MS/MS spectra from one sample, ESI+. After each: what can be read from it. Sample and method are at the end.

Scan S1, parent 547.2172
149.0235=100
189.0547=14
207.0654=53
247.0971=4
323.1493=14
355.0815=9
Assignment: Ion formula probably C28H35O11+. Estimated probability 0.58. Retention 15.9 min.
Peak assignments: 355.0815 = C19H15O7+; 323.1493 = C17H23O6+; 207.0654 = C11H11O4+; 189.0547 = C11H9O3+; 149.0235 = C8H5O3+

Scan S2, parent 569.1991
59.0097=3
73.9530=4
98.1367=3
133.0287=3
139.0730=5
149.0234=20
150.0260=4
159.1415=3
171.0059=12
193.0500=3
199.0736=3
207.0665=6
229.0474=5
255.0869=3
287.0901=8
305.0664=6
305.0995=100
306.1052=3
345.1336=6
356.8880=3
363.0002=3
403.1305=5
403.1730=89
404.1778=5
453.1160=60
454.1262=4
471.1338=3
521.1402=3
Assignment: Likely formula C28H34O11 ([M+Na]+, ion C28H34NaO11+). Likely class: Carboxylic acids and derivatives. Estimated probability 0.95. Retention 16.1 min.
Peak assignments: 453.1160 = C22H22NaO9+; 403.1730 = C20H28NaO7+; 345.1336 = C19H21O6+; 305.0995 = C14H18NaO6+; 305.0664 = C15H13O7+; 229.0474 = C11H10NaO4+; 149.0234 = C8H5O3+; 139.0730 = C6H12NaO2+

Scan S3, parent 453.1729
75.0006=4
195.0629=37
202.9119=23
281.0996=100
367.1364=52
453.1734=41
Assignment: Likely formula C20H30O10 ([M+Na]+, ion C20H30NaO10+). Estimated probability 0.98. Retention 16.2 min.
Ranked candidates for C20H30O10 [M+Na]+: CC1CC(=O)OC(C)CC(=O)OC(C)CC(=O)OC(C)CC(=O)OC(C)CC(=O)O1 (37%); CCC1OC(=O)C(CC)OC(=O)C(CC)OC(=O)C(CC)OC(=O)C(CC)OC1=O (4%); something else (59%)
Peak assignments: 453.1734 = precursor; 367.1364 = C16H24NaO8+ loss of C4H6O2; 281.0996 = C12H18NaO6+; 195.0629 = C8H12NaO4+

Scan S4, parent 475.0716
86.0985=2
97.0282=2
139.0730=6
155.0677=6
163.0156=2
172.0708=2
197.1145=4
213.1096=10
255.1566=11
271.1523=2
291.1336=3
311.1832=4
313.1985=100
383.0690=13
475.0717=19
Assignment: No confident match or formula. Retention 16.3 min.

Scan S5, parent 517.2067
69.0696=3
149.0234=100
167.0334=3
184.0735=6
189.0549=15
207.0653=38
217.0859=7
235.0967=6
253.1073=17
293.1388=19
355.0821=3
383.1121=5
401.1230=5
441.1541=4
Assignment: The ion is C27H33O10+. Estimated probability 0.92. Retention 16.5 min.
Peak assignments: 401.1230 = C21H21O8+; 383.1121 = C21H19O7+; 293.1388 = C16H21O5+; 253.1073 = C13H17O5+; 235.0967 = C13H15O4+; 217.0859 = C13H13O3+; 207.0653 = C11H11O4+; 189.0549 = C11H9O3+; 149.0234 = C8H5O3+

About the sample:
Source given for the study: environmental samples
MS platform: Q Exactive
Preparation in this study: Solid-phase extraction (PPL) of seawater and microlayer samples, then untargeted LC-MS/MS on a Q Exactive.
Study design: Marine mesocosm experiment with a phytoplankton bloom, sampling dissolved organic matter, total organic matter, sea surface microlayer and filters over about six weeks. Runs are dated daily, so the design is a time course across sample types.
Setting: seaspray mesocosm
Extract: solid-phase extraction (PPL)
Material: total organic matter
Dataset: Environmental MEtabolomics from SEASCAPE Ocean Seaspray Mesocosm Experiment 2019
